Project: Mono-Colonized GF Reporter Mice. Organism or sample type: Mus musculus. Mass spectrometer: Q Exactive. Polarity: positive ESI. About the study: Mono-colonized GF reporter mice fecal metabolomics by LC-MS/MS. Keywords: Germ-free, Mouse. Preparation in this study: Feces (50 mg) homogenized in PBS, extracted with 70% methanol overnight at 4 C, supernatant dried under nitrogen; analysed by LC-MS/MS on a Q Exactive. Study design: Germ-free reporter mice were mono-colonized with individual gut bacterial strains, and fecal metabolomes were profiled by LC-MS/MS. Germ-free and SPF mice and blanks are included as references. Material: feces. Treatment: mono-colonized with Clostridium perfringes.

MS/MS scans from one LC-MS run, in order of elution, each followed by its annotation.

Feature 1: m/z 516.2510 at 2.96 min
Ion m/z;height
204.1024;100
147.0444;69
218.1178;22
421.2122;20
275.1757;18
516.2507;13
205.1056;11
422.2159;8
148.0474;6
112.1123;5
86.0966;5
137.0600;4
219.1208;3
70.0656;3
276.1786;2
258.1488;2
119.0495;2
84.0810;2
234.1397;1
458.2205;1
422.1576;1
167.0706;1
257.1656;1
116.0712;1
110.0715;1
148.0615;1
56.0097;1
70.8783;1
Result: Not annotated.

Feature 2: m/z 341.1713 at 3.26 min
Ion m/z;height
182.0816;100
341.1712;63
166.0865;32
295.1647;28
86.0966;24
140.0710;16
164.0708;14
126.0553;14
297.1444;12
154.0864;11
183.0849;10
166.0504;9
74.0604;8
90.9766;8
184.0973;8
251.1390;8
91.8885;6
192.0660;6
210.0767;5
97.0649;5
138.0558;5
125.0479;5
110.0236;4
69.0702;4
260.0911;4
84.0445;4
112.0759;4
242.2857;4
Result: Composition C16H25N2O6+; not identified further. Likely class: Carboxylic acids and derivatives.
Peak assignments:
- 69.0702 C5H9+
- 74.0604 C3H8NO+
- 84.0445 C4H6NO+
- 86.0966 C5H12N+
- 97.0649 C6H9O+
- 110.0236 C5H4NO2+
- 112.0759 C6H10NO+
- 126.0553 C6H8NO2+
- 138.0558 C7H8NO2+
- 140.0710 C7H10NO2+
- 154.0864 C8H12NO2+
- 164.0708 C9H10NO2+
- 166.0504 C8H8NO3+
- 166.0865 C9H12NO2+
- 182.0816 C9H12NO3+
- 184.0973 C9H14NO3+
- 192.0660 C10H10NO3+
- 210.0767 C10H12NO4+
- 251.1390 C13H19N2O3+
- 260.0911 C14H14NO4+
- 295.1647 C15H23N2O4+
- 297.1444 C14H21N2O5+
- 341.1712 C16H25N2O6+ (precursor)

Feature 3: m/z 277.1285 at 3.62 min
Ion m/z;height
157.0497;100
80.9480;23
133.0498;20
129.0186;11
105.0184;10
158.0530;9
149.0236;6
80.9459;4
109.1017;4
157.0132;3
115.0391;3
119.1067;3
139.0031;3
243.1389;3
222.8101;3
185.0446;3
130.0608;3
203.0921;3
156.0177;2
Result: [M+H]+ of C12H20O7: Triethyl citrate, CCOC(=O)CC(O)(CC(=O)OCC)C(=O)OCC. Likely class: Carboxylic acids and derivatives.
Candidates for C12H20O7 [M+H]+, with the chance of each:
- 91% Triethyl citrate, CCOC(=O)CC(O)(CC(=O)OCC)C(=O)OCC
- 9% not listed
Peak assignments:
- 105.0184 C3H5O4+
- 129.0186 C5H5O4+
- 133.0498 C5H9O4+
- 149.0236 C8H5O3+
- 157.0497 C7H9O4+

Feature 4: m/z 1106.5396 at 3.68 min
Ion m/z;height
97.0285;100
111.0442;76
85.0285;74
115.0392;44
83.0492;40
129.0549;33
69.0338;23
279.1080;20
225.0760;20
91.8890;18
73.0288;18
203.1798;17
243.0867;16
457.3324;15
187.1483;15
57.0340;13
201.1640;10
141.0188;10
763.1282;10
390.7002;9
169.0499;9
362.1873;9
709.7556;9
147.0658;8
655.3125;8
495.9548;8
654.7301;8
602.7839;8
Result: Composition C52H84NO24+; not identified further. Likely class: Prenol lipids.
Peak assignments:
- 57.0340 C3H5O+
- 69.0338 C4H5O+
- 73.0288 C3H5O2+
- 83.0492 C5H7O+
- 85.0285 C4H5O2+
- 97.0285 C5H5O2+
- 111.0442 C6H7O2+
- 115.0392 C5H7O3+
- 129.0549 C6H9O3+
- 141.0188 C6H5O4+
- 147.0658 C6H11O4+
- 169.0499 C8H9O4+
- 187.1483 C14H19+
- 201.1640 C15H21+
- 203.1798 C15H23+
- 225.0760 C11H13O5+
- 243.0867 C11H15O6+
- 279.1080 C11H19O8+
- 457.3324 C29H45O4+

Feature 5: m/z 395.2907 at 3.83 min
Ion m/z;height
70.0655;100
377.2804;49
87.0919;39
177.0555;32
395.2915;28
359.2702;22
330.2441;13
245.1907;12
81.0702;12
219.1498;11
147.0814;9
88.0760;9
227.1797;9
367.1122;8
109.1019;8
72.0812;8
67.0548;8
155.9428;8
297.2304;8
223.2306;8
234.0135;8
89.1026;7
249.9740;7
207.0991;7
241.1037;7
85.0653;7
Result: Composition C22H39N2O4+; not identified further.
Peak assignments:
- 67.0548 C5H7+
- 70.0655 C4H8N+
- 72.0812 C4H10N+
- 81.0702 C6H9+
- 85.0653 C5H9O+
- 87.0919 C4H11N2+
- 88.0760 C4H10NO+
- 109.1019 C8H13+
- 147.0814 C10H11O+
- 177.0555 C10H9O3+
- 219.1498 C13H19N2O+
- 245.1907 C17H25O+
- 330.2441 C21H32NO2+
- 359.2702 C22H35N2O2+
- 377.2804 C22H37N2O3+
- 395.2915 C22H39N2O4+ (precursor)

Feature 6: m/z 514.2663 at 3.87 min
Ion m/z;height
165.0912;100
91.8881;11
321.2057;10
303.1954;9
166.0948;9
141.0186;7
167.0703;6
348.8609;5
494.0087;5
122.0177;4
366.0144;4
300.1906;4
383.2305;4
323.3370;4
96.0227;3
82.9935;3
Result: Ion C25H40NO10+, likely [M+NH4]+ of C25H36O10; structure open. Likely class: Organooxygen compounds.
Candidates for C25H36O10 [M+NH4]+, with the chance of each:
- 16% alpha-CMBHC glucuronide, Cc1c(C)c2c(c(C)c1OC1OC(C(=O)O)C(O)C(O)C1O)CCC(C)(CCCC(C)C(=O)O)O2
- 84% not listed
Peak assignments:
- 141.0186 C6H5O4+
- 165.0912 C10H13O2+
- 167.0703 C9H11O3+
- 303.1954 C19H27O3+
- 321.2057 C19H29O4+

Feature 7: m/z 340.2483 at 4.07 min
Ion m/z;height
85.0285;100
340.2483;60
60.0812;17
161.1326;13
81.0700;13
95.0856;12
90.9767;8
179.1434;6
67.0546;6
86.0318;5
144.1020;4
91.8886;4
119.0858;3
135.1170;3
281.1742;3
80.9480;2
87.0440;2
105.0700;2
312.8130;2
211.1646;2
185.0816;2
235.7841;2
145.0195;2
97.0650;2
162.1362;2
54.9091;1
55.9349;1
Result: CAR 12:2, C19H33NO4, [M+H]+; acylcarnitine by its class-specific fragments.
Peak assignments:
- 60.0812 C3H10N+
- 67.0546 C5H7+
- 81.0700 C6H9+
- 85.0285 C4H5O2+
- 95.0856 C7H11+
- 144.1020 C7H14NO2+
- 161.1326 C12H17+
- 179.1434 C12H19O+
- 340.2483 C19H34NO4+ (precursor)

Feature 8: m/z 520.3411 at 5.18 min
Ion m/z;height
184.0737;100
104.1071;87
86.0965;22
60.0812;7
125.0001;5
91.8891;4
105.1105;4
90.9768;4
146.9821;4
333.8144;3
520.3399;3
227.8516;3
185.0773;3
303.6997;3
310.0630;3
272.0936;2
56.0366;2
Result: Ion C26H51NO7P+, likely [M+H]+ of C26H50NO7P; structure open. Likely class: Glycerophospholipids.
Peak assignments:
- 60.0812 C3H10N+
- 86.0965 C5H12N+
- 104.1071 C5H14NO+
- 125.0001 C2H6O4P+
- 184.0737 C5H15NO4P+
- 520.3399 C26H51NO7P+ (precursor)

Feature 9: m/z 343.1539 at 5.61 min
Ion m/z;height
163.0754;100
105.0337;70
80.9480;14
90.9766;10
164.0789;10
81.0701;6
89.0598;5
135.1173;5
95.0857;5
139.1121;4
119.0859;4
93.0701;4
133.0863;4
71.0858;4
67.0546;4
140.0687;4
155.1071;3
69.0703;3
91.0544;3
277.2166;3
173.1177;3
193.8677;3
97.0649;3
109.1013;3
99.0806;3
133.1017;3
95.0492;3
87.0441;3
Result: Composition C20H23O5+; not identified further. Likely class: Benzene and substituted derivatives.
Candidates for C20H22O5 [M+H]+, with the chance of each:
- 30% Di(propylene glycol) dibenzoate, CC(COCC(C)OC(=O)c1ccccc1)OC(=O)c1ccccc1
- 22% 2-(2-benzoyloxypropoxy)propyl benzoate, CC(COC(=O)c1ccccc1)OCC(C)OC(=O)c1ccccc1
- 12% 3-(3-benzoyloxypropoxy)propyl benzoate, O=C(OCCCOCCCOC(=O)c1ccccc1)c1ccccc1
- 6% 2-(1-benzoyloxypropan-2-yloxy)propyl benzoate, CC(COC(=O)c1ccccc1)OC(C)COC(=O)c1ccccc1
- 30% not listed
Peak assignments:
- 81.0701 C6H9+
- 93.0701 C7H9+
- 95.0857 C7H11+
- 105.0337 C7H5O+
- 119.0859 C9H11+
- 135.1173 C10H15+
- 139.1121 C9H15O+
- 163.0754 C10H11O2+

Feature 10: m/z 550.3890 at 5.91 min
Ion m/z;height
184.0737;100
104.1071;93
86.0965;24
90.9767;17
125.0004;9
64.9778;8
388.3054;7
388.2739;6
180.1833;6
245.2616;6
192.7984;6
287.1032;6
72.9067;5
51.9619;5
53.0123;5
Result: Fragments are those of a lysophosphatidylcholine. Mass fits LPC 20:1, C28H56NO7P, as [M+H]+.
Peak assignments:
- 86.0965 C5H12N+
- 104.1071 C5H14NO+
- 125.0004 C2H6O4P+
- 184.0737 C5H15NO4P+

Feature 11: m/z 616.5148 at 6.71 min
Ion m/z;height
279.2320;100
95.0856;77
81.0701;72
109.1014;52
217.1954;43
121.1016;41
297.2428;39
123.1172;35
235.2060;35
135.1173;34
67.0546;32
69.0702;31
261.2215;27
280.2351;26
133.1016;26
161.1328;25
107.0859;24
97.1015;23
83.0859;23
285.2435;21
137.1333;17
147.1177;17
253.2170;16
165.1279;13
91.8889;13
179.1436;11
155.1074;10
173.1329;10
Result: Ion C35H70NO7+, likely [M+NH4]+ of C35H66O7; structure open. Likely class: Fatty Acyls.
Peak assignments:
- 67.0546 C5H7+
- 69.0702 C5H9+
- 81.0701 C6H9+
- 83.0859 C6H11+
- 95.0856 C7H11+
- 97.1015 C7H13+
- 107.0859 C8H11+
- 109.1014 C8H13+
- 121.1016 C9H13+
- 123.1172 C9H15+
- 133.1016 C10H13+
- 135.1173 C10H15+
- 137.1333 C10H17+
- 147.1177 C11H15+
- 155.1074 C9H15O2+
- 161.1328 C12H17+
- 165.1279 C11H17O+
- 173.1329 C13H17+
- 179.1436 C12H19O+
- 217.1954 C16H25+
- 235.2060 C16H27O+
- 253.2170 C16H29O2+
- 261.2215 C18H29O+
- 279.2320 C18H31O2+
- 285.2435 C17H33O3+
- 297.2428 C18H33O3+
